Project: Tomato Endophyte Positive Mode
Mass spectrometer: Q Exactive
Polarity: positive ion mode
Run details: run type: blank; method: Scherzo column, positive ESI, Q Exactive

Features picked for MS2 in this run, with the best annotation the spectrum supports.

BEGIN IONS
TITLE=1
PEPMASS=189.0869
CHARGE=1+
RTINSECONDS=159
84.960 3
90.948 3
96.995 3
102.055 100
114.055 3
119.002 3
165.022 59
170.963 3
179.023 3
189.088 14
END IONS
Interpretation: Ion C7H13N2O4+, likely [M+H]+ of C7H12N2O4; structure open.
Peak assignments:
- 102.055 C4H8NO2+ loss of C3H5NO2
- 189.088 C7H13N2O4+ precursor

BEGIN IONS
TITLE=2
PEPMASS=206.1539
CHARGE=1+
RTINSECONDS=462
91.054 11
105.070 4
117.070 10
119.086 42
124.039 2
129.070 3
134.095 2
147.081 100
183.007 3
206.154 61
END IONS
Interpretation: Composition C13H20NO+; not identified further.
Peak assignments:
- 91.054 C7H7+ loss of C6H13NO
- 105.070 C8H9+ loss of C5H11NO
- 117.070 C9H9+ loss of C4H11NO
- 119.086 C9H11+ loss of C4H9NO
- 147.081 C10H11O+ loss of C3H9N
- 206.154 C13H20NO+ precursor

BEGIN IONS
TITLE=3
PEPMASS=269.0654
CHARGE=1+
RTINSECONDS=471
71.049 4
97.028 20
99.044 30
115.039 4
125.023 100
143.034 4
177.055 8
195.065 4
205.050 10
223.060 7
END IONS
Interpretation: Best ion formula, uncertain: C12H13O7+.
Peak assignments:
- 97.028 C5H5O2+ loss of C7H8O5
- 99.044 C5H7O2+ loss of C7H6O5
- 115.039 C5H7O3+ loss of C7H6O4
- 125.023 C6H5O3+ loss of C6H8O4
- 177.055 C10H9O3+ loss of C2H4O4
- 205.050 C11H9O4+ loss of CH2O2 + H2O
- 223.060 C11H11O5+ loss of CH2O2

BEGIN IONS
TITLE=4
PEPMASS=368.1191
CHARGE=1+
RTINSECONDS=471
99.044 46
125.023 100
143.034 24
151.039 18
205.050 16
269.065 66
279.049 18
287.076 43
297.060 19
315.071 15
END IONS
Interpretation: Composition C13H22NO11+; not identified further.
Peak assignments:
- 99.044 C5H7O2+
- 125.023 C6H5O3+
- 143.034 C6H7O4+
- 151.039 C8H7O3+
- 205.050 C11H9O4+ loss of C2H13NO7
- 269.065 C12H13O7+ loss of CH9NO4
- 279.049 C13H11O7+ loss of H11NO4
- 287.076 C12H15O8+ loss of CH7NO3
- 297.060 C13H13O8+ loss of H9NO3
- 315.071 C13H15O9+ loss of 2 H2O + NH3

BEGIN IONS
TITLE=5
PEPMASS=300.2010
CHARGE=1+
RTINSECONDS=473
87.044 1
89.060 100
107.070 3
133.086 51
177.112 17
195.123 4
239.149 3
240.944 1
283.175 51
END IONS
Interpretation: Hexaethylene glycol, OCCOCCOCCOCCOCCOCCO; C12H26O7, [M+NH4]+. No standard was run.
Peak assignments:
- 89.060 C4H9O2+
- 133.086 C6H13O3+ loss of C6H17NO4
- 195.123 C8H19O5+ loss of C4H11NO2
- 283.175 C12H27O7+ loss of NH3
Structure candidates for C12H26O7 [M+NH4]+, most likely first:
- 95% Hexaethylene glycol, OCCOCCOCCOCCOCCOCCO
- 5% none of these

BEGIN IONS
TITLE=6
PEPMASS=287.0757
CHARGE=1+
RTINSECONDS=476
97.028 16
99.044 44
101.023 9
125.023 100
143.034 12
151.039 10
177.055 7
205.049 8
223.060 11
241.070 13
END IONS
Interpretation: Best ion formula, uncertain: C12H15O8+.
Peak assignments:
- 97.028 C5H5O2+ loss of C7H10O6
- 99.044 C5H7O2+ loss of C7H8O6
- 101.023 C4H5O3+ loss of C8H10O5
- 125.023 C6H5O3+ loss of C6H10O5
- 143.034 C6H7O4+ loss of C6H8O4
- 151.039 C8H7O3+ loss of C4H8O5
- 177.055 C10H9O3+ loss of C2H6O5
- 205.049 C11H9O4+ loss of CH6O4
- 223.060 C11H11O5+ loss of CH2O2 + H2O
- 241.070 C11H13O6+ loss of CH2O2

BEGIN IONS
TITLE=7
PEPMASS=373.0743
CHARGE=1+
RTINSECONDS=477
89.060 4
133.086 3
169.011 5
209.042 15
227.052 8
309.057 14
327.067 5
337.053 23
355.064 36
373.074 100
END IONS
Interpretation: Ion C13H18NaO11+, likely [M+Na]+ of C13H18O11; structure open.
Peak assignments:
- 89.060 C4H9O2+
- 133.086 C6H13O3+
- 169.011 C5H6NaO5+
- 209.042 C8H10NaO5+ loss of C5H8O6
- 227.052 C8H12NaO6+ loss of C5H6O5
- 309.057 C12H14NaO8+ loss of CH2O2 + H2O
- 355.064 C13H16NaO10+ loss of H2O
- 373.074 C13H18NaO11+ precursor

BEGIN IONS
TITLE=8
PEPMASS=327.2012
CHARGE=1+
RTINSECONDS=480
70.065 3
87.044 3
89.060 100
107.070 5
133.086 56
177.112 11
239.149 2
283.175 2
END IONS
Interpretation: Composition C14H31O8+; not identified further. Likely class: Organooxygen compounds.
Peak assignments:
- 89.060 C4H9O2+
- 107.070 C4H11O3+
- 133.086 C6H13O3+ loss of C8H18O5
- 177.112 C8H17O4+ loss of C6H14O4
